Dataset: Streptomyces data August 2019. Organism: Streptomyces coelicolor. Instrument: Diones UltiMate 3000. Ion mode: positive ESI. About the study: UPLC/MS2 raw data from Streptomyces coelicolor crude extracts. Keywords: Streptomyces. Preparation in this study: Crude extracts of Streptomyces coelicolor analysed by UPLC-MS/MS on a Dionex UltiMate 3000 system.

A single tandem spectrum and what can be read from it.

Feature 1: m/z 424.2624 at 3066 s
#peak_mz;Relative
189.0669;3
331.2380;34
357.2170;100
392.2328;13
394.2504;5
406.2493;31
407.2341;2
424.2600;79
Best ion formula, uncertain: C25H34N3O3+.
Annotated peaks: 424.2600: precursor | 406.2493: C25H32N3O2+ (H2O lost) | 394.2504: C24H32N3O2+ (CH2O lost) | 392.2328: C24H30N3O2+ (CH4O lost) | 357.2170: C21H29N2O3+ (C4H5N lost) | 331.2380: C20H31N2O2+ (C5H3NO lost)
